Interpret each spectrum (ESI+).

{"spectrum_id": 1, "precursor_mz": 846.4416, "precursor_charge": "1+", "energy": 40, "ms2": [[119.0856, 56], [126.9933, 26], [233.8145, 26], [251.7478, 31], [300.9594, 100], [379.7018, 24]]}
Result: Unassigned. Retention 6.7 min.

{"spectrum_id": 2, "precursor_mz": 265.1795, "precursor_charge": "1+", "energy": 40, "ms2": [[57.0706, 46, "C4H9+"], [98.9755, 4], [135.0441, 3, "C8H7O2+ loss of C8H18O"], [163.1115, 2, "C11H15O+ loss of C5H10O2"], [191.1067, 4, "C12H15O2+ loss of C4H10O"], [203.1430, 3, "C14H19O+ loss of C2H6O2"], [209.1171, 5, "C12H17O3+ loss of C4H8"], [215.1472, 4], [219.1744, 7, "C15H23O+ loss of CH2O2"], [265.1790, 100, "C16H25O3+ precursor"]]}
Result: The ion is C16H25O3+. Retention 6.7 min.

{"spectrum_id": 3, "precursor_mz": 240.2320, "precursor_charge": "1+", "energy": 40, "ms2": [[55.0548, 1, "C4H7+ loss of C11H23NO"], [57.0707, 8, "C4H9+ loss of C11H21NO"], [58.0658, 2, "C3H8N+ loss of C12H22O"], [67.0549, 1, "C5H7+ loss of C10H23NO"], [71.0862, 5, "C5H11+ loss of C10H19NO"], [75.0267, 1], [81.0706, 2, "C6H9+ loss of C9H21NO"], [83.0860, 1, "C6H11+ loss of C9H19NO"], [85.1017, 3, "C6H13+ loss of C9H17NO"], [93.0373, 1], [95.0859, 4, "C7H11+ loss of C8H19NO"], [97.1012, 1, "C7H13+ loss of C8H17NO"], [109.1015, 2, "C8H13+ loss of C7H17NO"], [123.1166, 1, "C9H15+ loss of C6H15NO"], [183.1746, 4, "C12H23O+ loss of C3H7N"], [209.1147, 1], [226.0429, 2], [227.0204, 1], [228.0213, 1], [229.0006, 1], [240.2320, 100, "C15H30NO+ precursor"]]}
Result: The ion is C15H30NO+. Retention 6.8 min.
Possible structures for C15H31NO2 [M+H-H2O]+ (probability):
  Lauric isopropanolamide, CCCCCCCCCCCC(=O)NCC(C)O (0.15)
  N-(3-hydroxypropyl)dodecanamide, CCCCCCCCCCCC(=O)NCCCO (0.08)
  other (0.77)

{"spectrum_id": 4, "precursor_mz": 442.3670, "precursor_charge": "1+", "energy": 40, "ms2": [[55.0549, 1], [69.0704, 2, "C5H9+"], [81.0702, 1], [83.0859, 1], [95.0857, 2, "C7H11+"], [132.0805, 1], [134.0963, 2, "C9H12N+"], [157.1013, 1], [160.1122, 2, "C11H14N+"], [217.1975, 4], [240.1747, 2, "C17H22N+"], [242.1542, 2, "C16H20NO+"], [256.1696, 1, "C17H22NO+ loss of C12H26O"], [258.1850, 4, "C17H24NO+ loss of C12H24O"], [270.1849, 2, "C18H24NO+ loss of C11H24O"], [274.1795, 2, "C17H24NO2+ loss of C12H24"], [312.2694, 3, "C22H34N+ loss of C7H14O2"], [396.3259, 5, "C27H42NO+ loss of C2H6O"], [406.3471, 2, "C29H44N+ loss of 2 H2O"], [424.3584, 36, "C29H46NO+ loss of H2O"], [425.3607, 4], [442.3681, 100, "C29H48NO2+ precursor"]]}
Result: The ion is C29H48NO2+. Retention 6.8 min.

{"spectrum_id": 5, "precursor_mz": 392.2539, "precursor_charge": "1+", "energy": 40, "ms2": [[57.0705, 100, "C4H9+"], [64.9783, 3], [102.0915, 5, "C5H12NO+"], [123.0557, 3], [207.1128, 26, "C11H15N2O2+ loss of C10H19NO2"], [215.1945, 15], [215.2217, 5], [224.1395, 20, "C11H18N3O2+ loss of C10H16O2"], [300.9429, 4], [300.9794, 4], [308.1960, 63, "C16H26N3O3+ loss of C5H8O"], [309.1990, 5], [324.8921, 3], [374.2430, 59, "C21H32N3O3+ loss of H2O"], [375.2500, 4], [392.2538, 93, "C21H34N3O4+ precursor"]]}
Result: Likely formula C21H33N3O4 ([M+H]+, ion C21H34N3O4+). Retention 6.8 min.
Possible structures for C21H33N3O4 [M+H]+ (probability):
  CC(C)(C)C(=O)Nc1cc(NC(=O)C(C)(C)C)c(O)c(NC(=O)C(C)(C)C)c1 (in silico) (0.19)
  other (0.81)

{"spectrum_id": 6, "precursor_mz": 553.3495, "precursor_charge": "1+", "energy": 40, "ms2": [[64.9778, 5], [86.0967, 3], [90.9770, 5], [104.1071, 4], [119.0857, 3], [215.8648, 18], [215.8910, 7], [300.9454, 3], [300.9770, 4], [493.3282, 100, "C30H46NaO4+ loss of C2H4O2"], [494.3325, 5], [553.3449, 43, "C32H50NaO6+ precursor"]]}
Result: Likely formula C32H50O6 ([M+Na]+, ion C32H50NaO6+). Retention 6.8 min.

{"spectrum_id": 7, "precursor_mz": 244.2634, "precursor_charge": "1+", "energy": 40, "ms2": [[57.0706, 14, "C4H9+ loss of C11H25NO"], [62.0608, 16, "C2H8NO+ loss of C13H26"], [71.0862, 9, "C5H11+ loss of C10H23NO"], [84.9601, 1], [85.1017, 4, "C6H13+ loss of C9H21NO"], [226.2534, 1], [244.2634, 100, "C15H34NO+ precursor"]]}
Result: Likely formula C15H33NO ([M+H]+, ion C15H34NO+). Retention 6.8 min.
Possible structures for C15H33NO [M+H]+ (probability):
  2-(tridecan-2-ylamino)ethanol, CCCCCCCCCCCC(C)NCCO (0.16)
  other (0.84)

{"spectrum_id": 8, "precursor_mz": 304.2997, "precursor_charge": "1+", "energy": 40, "ms2": [[56.0502, 22, "C3H6N+"], [57.0706, 27, "C4H9+"], [58.0658, 45, "C3H8N+"], [60.0451, 3], [71.0861, 16, "C5H11+"], [74.0606, 22], [85.1017, 8, "C6H13+"], [86.0605, 5], [88.0761, 3], [90.9775, 4], [91.0546, 100, "C7H7+"], [92.0579, 3], [118.0865, 9], [122.0813, 45], [212.2374, 32, "C14H30N+ loss of C7H8"], [215.8250, 4], [215.8516, 5], [256.2635, 5]]}
Result: The ion is C21H38N+. Class: Benzene and substituted derivatives. Retention 6.9 min.

{"spectrum_id": 9, "precursor_mz": 279.2318, "precursor_charge": "1+", "energy": 40, "ms2": [[55.0550, 10, "C4H7+"], [67.0549, 45, "C5H7+"], [69.0705, 18, "C5H9+"], [79.0547, 13, "C6H7+"], [80.9484, 24], [81.0704, 64, "C6H9+ loss of C12H22O2"], [84.9603, 33], [93.0703, 16, "C7H9+ loss of C11H22O2"], [95.0860, 60, "C7H11+ loss of C11H20O2"], [107.0860, 14, "C8H11+ loss of C10H20O2"], [109.1015, 30, "C8H13+ loss of C10H18O2"], [121.1013, 18, "C9H13+ loss of C9H18O2"], [123.1172, 12, "C9H15+ loss of C9H16O2"], [149.0234, 26], [158.9277, 27], [201.0466, 41], [219.0570, 47], [232.9284, 41], [243.2106, 10, "C18H27+ loss of 2 H2O"], [250.9390, 19], [261.2209, 18, "C18H29O+ loss of H2O"], [279.2319, 100, "C18H31O2+ precursor"]]}
Result: The ion is C18H31O2+. Retention 6.9 min.

{"spectrum_id": 10, "precursor_mz": 332.3158, "precursor_charge": "1+", "energy": 40, "ms2": [[57.0706, 6, "C4H9+"], [70.0658, 9, "C4H8N+"], [71.0861, 3, "C5H11+"], [84.9602, 5], [88.0762, 15, "C4H10NO+"], [102.0917, 10, "C5H12NO+"], [124.9377, 3], [127.0070, 4], [135.0028, 3], [145.0172, 11], [163.0278, 10], [181.0384, 2], [216.0957, 6], [270.2790, 43, "C17H36NO+ loss of C2H6O2"], [271.2831, 3], [273.1364, 3], [300.9645, 2], [301.1325, 9], [314.3052, 3, "C19H40NO2+ loss of H2O"], [315.1938, 3], [319.1425, 9], [332.3161, 100, "C19H42NO3+ precursor"]]}
Result: The ion is C19H42NO3+. Retention 6.9 min.

{"spectrum_id": 11, "precursor_mz": 297.2423, "precursor_charge": "1+", "energy": 40, "ms2": [[55.0550, 21, "C4H7+"], [67.0549, 51, "C5H7+"], [69.0705, 26, "C5H9+"], [73.0475, 13], [79.0549, 15, "C6H7+"], [81.0704, 69, "C6H9+"], [83.0860, 15, "C6H11+"], [93.0703, 24, "C7H9+"], [95.0860, 68, "C7H11+"], [107.0859, 20, "C8H11+ loss of C10H22O3"], [109.1014, 40, "C8H13+ loss of C10H20O3"], [121.1014, 21, "C9H13+ loss of C9H20O3"], [123.1168, 17, "C9H15+ loss of C9H18O3"], [133.0647, 16, "C9H9O+ loss of C9H24O2"], [135.1169, 16, "C10H15+ loss of C8H18O3"], [216.2198, 22], [261.2217, 25, "C18H29O+ loss of 2 H2O"], [266.9991, 25], [279.2318, 100, "C18H31O2+ loss of H2O"], [283.0304, 57], [285.0451, 17], [297.2383, 46]]}
Result: The ion is C18H33O3+. Retention 6.9 min.

{"spectrum_id": 12, "precursor_mz": 270.2790, "precursor_charge": "1+", "energy": 40, "ms2": [[55.0549, 1, "C4H7+"], [57.0707, 5, "C4H9+"], [58.0656, 1, "C3H8N+"], [70.0657, 7, "C4H8N+"], [71.0860, 2, "C5H11+ loss of C12H25NO"], [81.0702, 1, "C6H9+ loss of C11H27NO"], [84.9602, 1], [85.1017, 1, "C6H13+ loss of C11H23NO"], [88.0762, 12, "C4H10NO+ loss of C13H26"], [93.0370, 1], [95.0861, 1, "C7H11+ loss of C10H25NO"], [102.0917, 12, "C5H12NO+ loss of C12H24"], [107.0523, 1], [135.0030, 10], [213.0071, 1], [227.0232, 1], [229.0011, 1], [238.1499, 1], [239.1615, 2], [243.0178, 2], [257.0330, 3], [270.2790, 100, "C17H36NO+ precursor"]]}
Result: The ion is C17H36NO+. Retention 6.9 min.

{"spectrum_id": 13, "precursor_mz": 348.3105, "precursor_charge": "1+", "energy": 40, "ms2": [[56.0501, 2, "C3H6N+"], [56.9655, 3], [57.0705, 4, "C4H9+"], [58.0658, 5, "C3H8N+"], [74.0606, 3, "C3H8NO+"], [82.9454, 2], [86.0604, 3, "C4H8NO+"], [88.0762, 20, "C4H10NO+"], [104.0706, 3, "C4H10NO2+"], [132.1017, 7, "C6H14NO2+"], [136.0615, 2, "C4H10NO4+"], [162.1126, 2, "C7H16NO3+ loss of C12H26O"], [166.1080, 2, "C6H16NO4+ loss of C13H26"], [256.2636, 26, "C16H34NO+ loss of C3H8O3"], [257.2668, 2], [300.2896, 9, "C18H38NO2+ loss of CH4O2"], [300.9554, 5], [316.1954, 4], [317.2079, 5], [331.1528, 3], [331.1912, 2], [348.3103, 100, "C19H42NO4+ precursor"]]}
Result: The ion is C19H42NO4+. Retention 6.9 min.

{"spectrum_id": 14, "precursor_mz": 229.1434, "precursor_charge": "1+", "energy": 40, "ms2": [[57.0706, 22, "C4H9+ loss of C8H12O4"], [99.0079, 100, "C4H3O3+ loss of C8H18O"], [117.0184, 26, "C4H5O4+ loss of C8H16"], [173.0811, 6, "C8H13O4+ loss of C4H8"]]}
Result: Likely formula C12H20O4 ([M+H]+, ion C12H21O4+). Class: Fatty Acyls. Retention 6.9 min.
Possible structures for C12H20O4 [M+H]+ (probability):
  bis(2-methylpropyl) (E)-but-2-enedioate, CC(C)COC(=O)C=CC(=O)OCC(C)C (0.30)
  Dibutyl maleate, CCCCOC(=O)C=CC(=O)OCCCC (0.29)
  bis(2-methylpropyl) 2-methylidenepropanedioate, C=C(C(=O)OCC(C)C)C(=O)OCC(C)C (0.05)
  other (0.36)

{"spectrum_id": 15, "precursor_mz": 479.2612, "precursor_charge": "1+", "energy": 40, "ms2": [[86.0969, 5], [213.8748, 4], [216.2572, 4], [251.1253, 100, "C12H20NaO4+"], [252.1295, 5]]}
Result: The ion is C24H40NaO8+. Retention 6.9 min.

{"spectrum_id": 16, "precursor_mz": 428.3884, "precursor_charge": "1+", "energy": 40, "ms2": [[55.0550, 2, "C4H7+"], [57.0705, 1, "C4H9+"], [69.0705, 3, "C5H9+"], [81.0705, 1, "C6H9+"], [83.0860, 2, "C6H11+"], [84.0814, 2, "C5H10N+"], [95.0859, 1, "C7H11+"], [96.0813, 1, "C6H10N+"], [107.0858, 1, "C8H11+"], [110.0968, 2, "C7H12N+"], [131.0855, 1, "C10H11+"], [133.1012, 2, "C10H13+"], [145.1015, 1, "C11H13+"], [157.1022, 1, "C12H13+"], [159.1170, 2, "C12H15+"], [185.1337, 1, "C14H17+"], [220.1711, 1, "C14H22NO+"], [224.2378, 3, "C15H30N+"], [250.2543, 1, "C17H32N+ loss of C12H18O"], [260.2007, 6, "C17H26NO+ loss of C12H24"], [360.2202, 2], [428.3905, 100, "C29H50NO+ precursor"]]}
Result: The ion is C29H50NO+. Retention 7.0 min.

{"spectrum_id": 17, "precursor_mz": 525.3031, "precursor_charge": "1+", "energy": 40, "ms2": [[64.9780, 1], [69.0706, 1, "C5H9+"], [93.0699, 1, "C7H9+"], [95.0856, 1, "C7H11+"], [109.0650, 1, "C7H9O+"], [135.1163, 1, "C10H15+"], [177.0548, 1, "C10H9O3+"], [185.0428, 2, "C6H10NaO5+"], [203.0533, 1, "C6H12NaO6+"], [226.1878, 1], [227.0537, 1, "C8H12NaO6+"], [237.1096, 1, "C11H18NaO4+"], [249.1824, 3, "C14H26NaO2+"], [299.1100, 6, "C12H20NaO7+"], [300.9674, 1], [345.2398, 2, "C20H34NaO3+ loss of C6H12O6"], [363.2510, 2, "C20H36NaO4+ loss of C6H10O5"], [381.2614, 1, "C20H38NaO5+ loss of C6H8O4"], [463.3041, 4, "C25H44NaO6+ loss of CH2O3"], [465.2817, 1, "C24H42NaO7+ loss of C2H4O2"], [507.2927, 3, "C26H44NaO8+ loss of H2O"], [525.3029, 100, "C26H46NaO9+ precursor"]]}
Result: Likely formula C26H46O9 ([M+Na]+, ion C26H46NaO9+). Retention 7.0 min.

{"spectrum_id": 18, "precursor_mz": 305.2471, "precursor_charge": "1+", "energy": 40, "ms2": [[55.0550, 30, "C4H7+"], [57.0705, 19, "C4H9+"], [67.0548, 35, "C5H7+"], [69.0706, 40, "C5H9+"], [79.0548, 12, "C6H7+"], [81.0705, 55, "C6H9+"], [83.0861, 14, "C6H11+"], [88.0762, 32], [90.9771, 29], [91.0545, 16, "C7H7+"], [93.0701, 24, "C7H9+"], [95.0495, 49, "C6H7O+"], [95.0859, 32, "C7H11+"], [98.0605, 44], [107.0858, 18, "C8H11+ loss of C12H22O2"], [109.0651, 100, "C7H9O+ loss of C13H24O"], [109.1012, 15, "C8H13+ loss of C12H20O2"], [121.1012, 14, "C9H13+ loss of C11H20O2"], [127.0390, 16], [215.9351, 19], [257.2668, 66], [305.2491, 57, "C20H33O2+ precursor"]]}
Result: The ion is C20H33O2+. Retention 7.0 min.

{"spectrum_id": 19, "precursor_mz": 456.3467, "precursor_charge": "1+", "energy": 40, "ms2": [[55.0549, 3], [64.9779, 4], [67.0549, 4, "C5H7+"], [81.0706, 4, "C6H9+"], [81.9636, 3], [83.0863, 3], [95.0858, 7, "C7H11+"], [107.0857, 5, "C8H11+"], [110.0968, 5, "C7H12N+"], [119.0852, 5, "C9H11+"], [122.0963, 3, "C8H12N+"], [254.1540, 6, "C17H20NO+"], [262.9216, 3], [272.1650, 5, "C17H22NO2+ loss of C12H24O"], [300.9601, 18], [366.3041, 3], [394.3095, 4, "C27H40NO+ loss of C2H6O2"], [401.8514, 3], [420.3267, 5, "C29H42NO+ loss of 2 H2O"], [438.3364, 65, "C29H44NO2+ loss of H2O"], [439.3391, 4], [456.3496, 100, "C29H46NO3+ precursor"]]}
Result: The ion is C29H46NO3+. Retention 7.0 min.
Possible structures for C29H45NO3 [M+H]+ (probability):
  Ecalcidene, C=C1C(=CC=C2CCCC3(C)C2CCC3C(C)CCC(=O)N2CCCCC2)CC(O)CC1O (0.28)
  other (0.72)

{"spectrum_id": 20, "precursor_mz": 293.2107, "precursor_charge": "1+", "energy": 40, "ms2": [[55.0549, 2, "C4H7+"], [57.0705, 2, "C4H9+"], [67.0550, 2, "C5H7+"], [69.0702, 2, "C5H9+"], [79.0545, 2, "C6H7+"], [81.0705, 3, "C6H9+"], [83.0857, 2, "C6H11+"], [90.9770, 3], [93.0700, 2, "C7H9+"], [95.0495, 4, "C6H7O+ loss of C12H22O2"], [95.0858, 2, "C7H11+ loss of C11H18O3"], [105.0697, 2, "C8H9+ loss of C10H20O3"], [107.0490, 2, "C7H7O+ loss of C11H22O2"], [107.0857, 2, "C8H11+ loss of C10H18O3"], [109.0646, 2, "C7H9O+ loss of C11H20O2"], [121.0649, 4, "C8H9O+ loss of C10H20O2"], [151.1118, 2, "C10H15O+ loss of C8H14O2"], [156.9541, 3], [165.1271, 4, "C11H17O+ loss of C7H12O2"], [275.1994, 2], [277.2153, 2], [293.2114, 100, "C18H29O3+ precursor"]]}
Result: The ion is C18H29O3+. Retention 7.1 min.

{"spectrum_id": 21, "precursor_mz": 507.2923, "precursor_charge": "1+", "energy": 40, "ms2": [[57.0705, 1, "C4H9+"], [60.0214, 1], [67.0548, 1, "C5H7+"], [81.0701, 2, "C6H9+"], [93.0699, 2, "C7H9+"], [95.0855, 1, "C7H11+"], [203.0522, 11, "C6H12NaO6+"], [232.0365, 1], [297.0710, 1], [300.9514, 4], [327.2290, 3, "C20H32NaO2+ loss of C6H12O6"], [507.2916, 100, "C26H44NaO8+ precursor"]]}
Result: Likely formula C26H44O8 ([M+Na]+, ion C26H44NaO8+). Class: Prenol lipids. Retention 7.1 min.

{"spectrum_id": 22, "precursor_mz": 857.5142, "precursor_charge": "1+", "energy": 40, "ms2": [[67.0549, 9, "C5H7+"], [71.0861, 3], [81.0704, 9, "C6H9+"], [95.0860, 8, "C7H11+"], [203.0526, 6, "C6H12NaO6+"], [265.0079, 3], [283.0188, 100, "C6H13NaO9P+"], [575.5027, 12], [597.4868, 7], [857.5149, 14, "C43H79NaO13P+ precursor"]]}
Result: Likely formula C43H79O13P ([M+Na]+, ion C43H79NaO13P+). Retention 7.1 min.

{"spectrum_id": 23, "precursor_mz": 277.1795, "precursor_charge": "1+", "energy": 40, "ms2": [[55.0551, 3], [57.0706, 23, "C4H9+"], [67.0548, 5, "C5H7+"], [79.0548, 4, "C6H7+ loss of C11H18O3"], [81.0705, 6, "C6H9+ loss of C11H16O3"], [93.0702, 8, "C7H9+ loss of C10H16O3"], [95.0860, 5, "C7H11+ loss of C10H14O3"], [105.0703, 3], [107.0859, 6, "C8H11+ loss of C9H14O3"], [109.1015, 3], [121.1014, 4, "C9H13+ loss of C8H12O3"], [133.1013, 3], [135.1167, 5, "C10H15+ loss of C7H10O3"], [149.1323, 3], [179.1066, 17, "C11H15O2+ loss of C6H10O"], [217.0149, 4], [217.1288, 3], [219.1380, 4, "C14H19O2+ loss of C3H6O"], [235.1425, 3], [235.1692, 73, "C15H23O2+ loss of C2H2O"], [236.1724, 5], [277.1795, 100, "C17H25O3+ precursor"]]}
Result: The ion is C17H25O3+. Retention 7.2 min.

{"spectrum_id": 24, "precursor_mz": 306.2791, "precursor_charge": "1+", "energy": 40, "ms2": [[55.0551, 5, "C4H7+"], [57.0706, 1, "C4H9+"], [67.0549, 5, "C5H7+"], [69.0707, 4, "C5H9+"], [79.0547, 1, "C6H7+"], [81.0705, 5, "C6H9+"], [83.0860, 2, "C6H11+"], [85.0527, 1], [90.9767, 1], [91.0545, 1, "C7H7+"], [93.0703, 1, "C7H9+"], [95.0860, 4, "C7H11+"], [97.1014, 1, "C7H13+"], [98.0605, 8, "C5H8NO+"], [109.1012, 1, "C8H13+ loss of C12H23NO"], [111.0807, 1, "C7H11O+ loss of C13H25N"], [112.0759, 1, "C6H10NO+ loss of C14H26"], [208.1704, 1, "C13H22NO+ loss of C7H14"], [222.1857, 1, "C14H24NO+ loss of C6H12"], [233.1063, 1], [300.9492, 1], [306.2789, 100, "C20H36NO+ precursor"]]}
Result: Likely formula C20H35NO ([M+H]+, ion C20H36NO+). Retention 7.2 min.
Possible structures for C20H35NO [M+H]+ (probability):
  2-[(8Z,11Z)-heptadeca-8,11-dienyl]-4,5-dihydro-1,3-oxazole, CCCCCC=CCC=CCCCCCCCC1=NCCO1 (0.30)
  other (0.70)

{"spectrum_id": 25, "precursor_mz": 518.3239, "precursor_charge": "1+", "energy": 40, "ms2": [[60.0815, 9, "C3H10N+"], [71.0733, 4], [86.0970, 41, "C5H12N+"], [104.1073, 83, "C5H14NO+"], [124.9999, 22, "C2H6O4P+"], [184.0734, 100, "C5H15NO4P+"], [300.9542, 4], [459.2468, 4], [500.3158, 6, "C26H47NO6P+ loss of H2O"], [518.3226, 52, "C26H49NO7P+ precursor"]]}
Result: The ion is C26H49NO7P+. Class: Glycerophospholipids. Retention 7.2 min.

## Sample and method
Species: Triticum aestivum
MS platform: Thermo Q Exactive HF-X Orbitrap
Sample metadata: method: positive polarity, C18; strain: Zhengmai 7698; material: grain; extract: 80% methanol; chromatography: Reversed phase; Thermo Hypersil GOLD C18 (100 x 2.1mm, 1.9um); sample source: wheat grains
Title: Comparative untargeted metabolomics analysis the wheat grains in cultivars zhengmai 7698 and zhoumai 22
